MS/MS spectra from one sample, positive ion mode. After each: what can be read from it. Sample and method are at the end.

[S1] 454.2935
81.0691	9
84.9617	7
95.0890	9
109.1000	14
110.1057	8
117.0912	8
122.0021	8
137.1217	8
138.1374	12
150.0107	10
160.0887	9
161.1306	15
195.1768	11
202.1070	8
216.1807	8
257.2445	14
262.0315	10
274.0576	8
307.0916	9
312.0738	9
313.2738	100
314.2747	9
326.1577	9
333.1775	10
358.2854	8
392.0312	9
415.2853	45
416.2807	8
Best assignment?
LPE 16:0, C21H44NO7P, [M+H]+; lysophosphatidylethanolamine by its class-specific fragments. Branching and the place of the chain on the backbone are not determined. Eluted at 364 s.
Annotated peaks: 313.2738 = C19H37O3+; 202.1070 = C9H16NO4+; 117.0912 = C6H13O2+; 81.0691 = C6H9+

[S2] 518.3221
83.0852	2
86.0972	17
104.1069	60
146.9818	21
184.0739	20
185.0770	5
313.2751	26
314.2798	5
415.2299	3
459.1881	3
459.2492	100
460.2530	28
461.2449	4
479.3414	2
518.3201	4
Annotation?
C24H50NO7P, [M+Na]+: LPC 16:0 or an isomer (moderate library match). Branching and the place of the chain on the backbone are not determined. Class: lysophosphatidylcholine. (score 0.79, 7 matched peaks). Eluted at 372 s.
Annotated peaks: 518.3201 = precursor; 459.2492 = C21H41NaO7P+; 313.2751 = C19H37O3+; 146.9818 = C2H5NaO4P+; 104.1069 = C5H14NO+; 86.0972 = C5H12N+

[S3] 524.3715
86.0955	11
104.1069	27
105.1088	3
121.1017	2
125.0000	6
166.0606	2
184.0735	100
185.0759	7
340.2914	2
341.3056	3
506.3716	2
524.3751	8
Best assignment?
Fragments are those of a lysophosphatidylcholine. Mass fits LPC 18:0, C26H54NO7P, as [M+H]+. Branching and the place of the chain on the backbone are not determined. Eluted at 397 s.
Annotated peaks: 524.3751 = precursor; 184.0735 = C5H15NO4P+; 125.0000 = C2H6O4P+; 104.1069 = C5H14NO+; 86.0955 = C5H12N+

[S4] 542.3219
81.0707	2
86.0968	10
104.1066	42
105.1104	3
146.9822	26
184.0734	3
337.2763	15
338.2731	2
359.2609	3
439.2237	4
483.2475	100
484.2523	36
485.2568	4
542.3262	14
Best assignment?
C26H50NNaO7P+; most likely C26H50NO7P as [M+Na]+. No structure assigned. Eluted at 362 s.
Annotated peaks: 483.2475 = C23H41NaO7P+; 439.2237 = C21H37NaO6P+; 337.2763 = C24H35N+•; 146.9822 = C2H5NaO4P+; 104.1066 = C5H14NO+; 86.0968 = C5H12N+

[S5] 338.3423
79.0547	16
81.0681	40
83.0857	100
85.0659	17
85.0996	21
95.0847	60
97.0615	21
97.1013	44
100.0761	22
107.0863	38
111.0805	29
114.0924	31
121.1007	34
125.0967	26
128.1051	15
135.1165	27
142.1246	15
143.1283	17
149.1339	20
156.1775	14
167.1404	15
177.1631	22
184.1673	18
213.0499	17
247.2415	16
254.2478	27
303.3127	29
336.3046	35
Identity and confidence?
Composition C22H44NO+; not identified further. Eluted at 378 s.
Annotated peaks: 254.2478 = C16H32NO+; 177.1631 = C13H21+; 135.1165 = C10H15+; 125.0967 = C8H13O+; 121.1007 = C9H13+; 111.0805 = C7H11O+; 107.0863 = C8H11+; 100.0761 = C5H10NO+; 97.1013 = C7H13+; 95.0847 = C7H11+; 83.0857 = C6H11+; 79.0547 = C6H7+

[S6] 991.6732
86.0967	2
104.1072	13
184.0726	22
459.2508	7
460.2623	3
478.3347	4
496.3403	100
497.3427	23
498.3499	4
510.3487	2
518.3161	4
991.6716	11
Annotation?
Composition C48H101N2O14P2+; not identified further. Class: Glycerophospholipids. Eluted at 373 s.
Annotated peaks: 991.6716 = precursor; 184.0726 = C5H15NO4P+; 104.1072 = C5H14NO+

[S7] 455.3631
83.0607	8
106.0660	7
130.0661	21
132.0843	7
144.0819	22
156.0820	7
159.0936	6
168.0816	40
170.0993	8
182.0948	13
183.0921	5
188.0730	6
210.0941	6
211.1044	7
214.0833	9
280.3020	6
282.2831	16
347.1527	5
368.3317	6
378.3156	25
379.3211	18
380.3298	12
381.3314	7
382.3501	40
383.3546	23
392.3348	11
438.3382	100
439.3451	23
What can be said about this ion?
C29H47N2O2+; most likely C29H46N2O2 as [M+H]+. No structure assigned. Eluted at 398 s.
Annotated peaks: 439.3451 = C29H45NO2+•; 438.3382 = C29H44NO2+; 383.3546 = C27H45N+•; 380.3298 = C27H42N+; 379.3211 = C27H41N+•; 378.3156 = C27H40N+; 368.3317 = C26H42N+; 183.0921 = C12H11N2+; 168.0816 = C12H10N+; 106.0660 = C7H8N+; 83.0607 = C4H7N2+
Possible structures for C29H46N2O2 [M+H]+ (probability): CCCCCCCCCCCCCCCCCC1NC(C(=O)O)Cc2c1[nH]c1ccccc21 (in silico): 20%; other: 80%

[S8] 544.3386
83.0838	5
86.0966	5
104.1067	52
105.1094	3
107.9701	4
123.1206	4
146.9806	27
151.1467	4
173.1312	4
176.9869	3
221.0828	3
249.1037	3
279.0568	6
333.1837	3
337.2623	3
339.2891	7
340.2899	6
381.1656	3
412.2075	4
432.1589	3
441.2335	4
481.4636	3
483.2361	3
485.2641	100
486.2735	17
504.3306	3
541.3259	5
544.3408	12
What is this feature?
Tentative: LPC 18:1 (C26H52NO7P, [M+Na]+). Compound class: lysophosphatidylcholine. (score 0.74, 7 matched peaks). Eluted at 381 s.
Annotated peaks: 544.3408 = precursor; 485.2641 = C23H43NaO7P+; 339.2891 = C21H39O3+; 104.1067 = C5H14NO+; 86.0966 = C5H12N+

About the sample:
Acquired on: maXis
Run details: method: polar C18 reverse phase, positive ESI, maXis Q-ToF; time: 72 h anaerobic incubation; run type: medium control; extract: methanol
Dataset: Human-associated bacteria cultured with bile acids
